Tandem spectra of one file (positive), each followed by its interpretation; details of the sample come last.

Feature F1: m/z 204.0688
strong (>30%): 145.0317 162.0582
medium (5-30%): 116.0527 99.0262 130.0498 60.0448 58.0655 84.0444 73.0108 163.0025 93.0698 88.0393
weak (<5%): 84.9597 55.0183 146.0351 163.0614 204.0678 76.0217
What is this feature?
Ion formula C8H14NO3S+; adduct and structure open. Likely class: Carboxylic acids and derivatives. (p = 1.00). RT 2.3 min.
Peak formulas, by exact mass: m/z 55.0183 C3H3O+ | m/z 58.0655 C3H8N+ | m/z 60.0448 C2H6NO+ | m/z 73.0108 C3H5S+ | m/z 84.0444 C4H6NO+ | m/z 88.0393 C3H6NO2+ | m/z 93.0698 C7H9+ | m/z 99.0262 C5H7S+ | m/z 116.0527 C5H10NS+ (C3H4O3 lost) | m/z 130.0498 C5H8NO3+ (C3H6S lost) | m/z 145.0317 C6H9O2S+ (C2H5NO lost) | m/z 162.0582 C6H12NO2S+ (C2H2O lost) | m/z 204.0678 C8H14NO3S+ (precursor)

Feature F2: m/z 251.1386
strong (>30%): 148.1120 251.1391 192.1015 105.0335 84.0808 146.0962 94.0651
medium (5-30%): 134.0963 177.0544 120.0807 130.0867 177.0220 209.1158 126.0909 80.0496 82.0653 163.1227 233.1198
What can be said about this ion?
Ion formula C13H19N2O3+; adduct and structure open. (p = 0.96). RT 2.3 min.
Peak formulas, by exact mass: m/z 80.0496 C5H6N+ | m/z 82.0653 C5H8N+ | m/z 84.0808 C5H10N+ | m/z 94.0651 C6H8N+ | m/z 105.0335 C7H5O+ | m/z 120.0807 C8H10N+ | m/z 126.0909 C7H12NO+ | m/z 130.0867 C6H12NO2+ | m/z 134.0963 C9H12N+ | m/z 146.0962 C10H12N+ | m/z 148.1120 C10H14N+ | m/z 163.1227 C10H15N2+ (C3H4O3 lost) | m/z 177.0544 C10H9O3+ (C3H10N2 lost) | m/z 192.1015 C11H14NO2+ (C2H5NO lost) | m/z 251.1391 C13H19N2O3+ (precursor)

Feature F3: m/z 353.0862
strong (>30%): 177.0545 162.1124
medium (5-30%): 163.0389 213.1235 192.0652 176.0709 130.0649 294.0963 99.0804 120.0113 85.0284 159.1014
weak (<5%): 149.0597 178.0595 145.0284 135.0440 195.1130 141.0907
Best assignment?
Ion formula C16H17O9+; adduct and structure open. (p = 0.96). RT 2.4 min.
Peak formulas, by exact mass: m/z 85.0284 C4H5O2+ | m/z 99.0804 C6H11O+ | m/z 145.0284 C9H5O2+ | m/z 149.0597 C9H9O2+ | m/z 163.0389 C9H7O3+ | m/z 177.0545 C10H9O3+

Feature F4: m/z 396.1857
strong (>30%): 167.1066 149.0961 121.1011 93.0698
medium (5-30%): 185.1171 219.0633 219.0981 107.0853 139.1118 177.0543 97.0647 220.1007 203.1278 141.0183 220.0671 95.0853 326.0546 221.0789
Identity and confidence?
C16H30NO10+; most likely C16H26O10 as [M+NH4]+. No structure assigned. (p = 0.97). RT 2.4 min.
Peak formulas, by exact mass: m/z 93.0698 C7H9+ | m/z 95.0853 C7H11+ | m/z 97.0647 C6H9O+ | m/z 107.0853 C8H11+ | m/z 121.1011 C9H13+ | m/z 139.1118 C9H15O+ | m/z 141.0183 C6H5O4+ | m/z 149.0961 C10H13O+ | m/z 167.1066 C10H15O2+ | m/z 177.0543 C10H9O3+ | m/z 185.1171 C10H17O3+ | m/z 203.1278 C10H19O4+

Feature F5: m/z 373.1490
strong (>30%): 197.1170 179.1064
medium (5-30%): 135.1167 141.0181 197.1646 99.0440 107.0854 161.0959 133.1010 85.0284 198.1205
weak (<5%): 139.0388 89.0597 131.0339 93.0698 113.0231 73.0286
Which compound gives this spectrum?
C17H25O9+; most likely C17H24O9 as [M+H]+. No structure assigned. (p = 0.99). RT 2.4 min.
Peak formulas, by exact mass: m/z 85.0284 C4H5O2+ | m/z 99.0440 C5H7O2+ | m/z 107.0854 C8H11+ | m/z 133.1010 C10H13+ | m/z 135.1167 C10H15+ | m/z 139.0388 C7H7O3+ | m/z 141.0181 C6H5O4+ | m/z 161.0959 C11H13O+ | m/z 179.1064 C11H15O2+ | m/z 197.1170 C11H17O3+
Ranked candidates for C17H24O9 [M+H]+: CC1(C)CC(OC2OC(C(=O)O)C(O)C(O)C2O)CC2(C)OC(=O)C=C12 (in silico) (0.18) | other (0.82)

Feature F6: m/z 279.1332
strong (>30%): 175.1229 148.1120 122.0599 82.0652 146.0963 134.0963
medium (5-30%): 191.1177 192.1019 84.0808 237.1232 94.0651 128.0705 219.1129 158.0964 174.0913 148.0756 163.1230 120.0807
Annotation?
Tentative composition C14H19N2O4+. (p = 0.52). RT 2.5 min.
Peak formulas, by exact mass: m/z 82.0652 C5H8N+ | m/z 84.0808 C5H10N+ | m/z 94.0651 C6H8N+ | m/z 120.0807 C8H10N+ | m/z 122.0599 C7H8NO+ | m/z 128.0705 C6H10NO2+ | m/z 134.0963 C9H12N+ | m/z 146.0963 C10H12N+ | m/z 148.0756 C9H10NO+ | m/z 148.1120 C10H14N+ | m/z 158.0964 C11H12N+ | m/z 163.1230 C10H15N2+ | m/z 174.0913 C11H12NO+ | m/z 175.1229 C11H15N2+ | m/z 191.1177 C11H15N2O+ (C3H4O3 lost) | m/z 192.1019 C11H14NO2+ (C3H5NO2 lost) | m/z 219.1129 C12H15N2O2+ (C2H4O2 lost) | m/z 237.1232 C12H17N2O3+ (C2H2O lost)

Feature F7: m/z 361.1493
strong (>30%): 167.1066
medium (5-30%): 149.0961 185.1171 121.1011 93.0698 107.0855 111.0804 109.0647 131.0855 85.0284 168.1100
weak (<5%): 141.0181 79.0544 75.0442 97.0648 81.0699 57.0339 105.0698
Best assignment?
Ion formula C16H25O9+; adduct and structure open. (p = 0.94). RT 2.5 min.
Peak formulas, by exact mass: m/z 85.0284 C4H5O2+ | m/z 93.0698 C7H9+ | m/z 107.0855 C8H11+ | m/z 109.0647 C7H9O+ | m/z 111.0804 C7H11O+ | m/z 121.1011 C9H13+ | m/z 131.0855 C10H11+ | m/z 149.0961 C10H13O+ | m/z 167.1066 C10H15O2+ | m/z 185.1171 C10H17O3+

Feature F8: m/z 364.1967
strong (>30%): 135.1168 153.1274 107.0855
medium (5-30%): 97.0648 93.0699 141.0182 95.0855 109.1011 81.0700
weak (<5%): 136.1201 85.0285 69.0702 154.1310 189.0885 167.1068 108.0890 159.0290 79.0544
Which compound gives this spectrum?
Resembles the [M+NH4]+ spectrum of 2-(hydroxymethyl)-6-[4-(hydroxymethyl)-1-propan-2-ylcyclohex-3-en-1-yl]oxyoxane-3,4,5-triol (CC(C)C1(OC2OC(CO)C(O)C(O)C2O)CC=C(CO)CC1, m/z 350.2173); the precursor differs by +O -H2. So [M+NH4]+ of C16H26O8. Likely change: CH2 oxidized to a carbonyl. The formula is firmer than the structure. RT 2.5 min.
Peak formulas, by exact mass: m/z 79.0544 C6H7+ | m/z 81.0700 C6H9+ | m/z 85.0285 C4H5O2+ | m/z 93.0699 C7H9+ | m/z 95.0855 C7H11+ | m/z 97.0648 C6H9O+ | m/z 107.0855 C8H11+ | m/z 109.1011 C8H13+ | m/z 135.1168 C10H15+ | m/z 141.0182 C6H5O4+ | m/z 153.1274 C10H17O+ | m/z 159.0290 C6H7O5+ | m/z 167.1068 C10H15O2+

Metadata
Species: Homo sapiens
Acquired on: Q Exactive
Method: C18 RP-UHPLC, positive mode, Q Exactive
Material: urine
Clinical group: type 1 diabetes, overweight
Title: IIN - Seed Urine Data
Tags: Urine, Diabetes, Human
MassIVE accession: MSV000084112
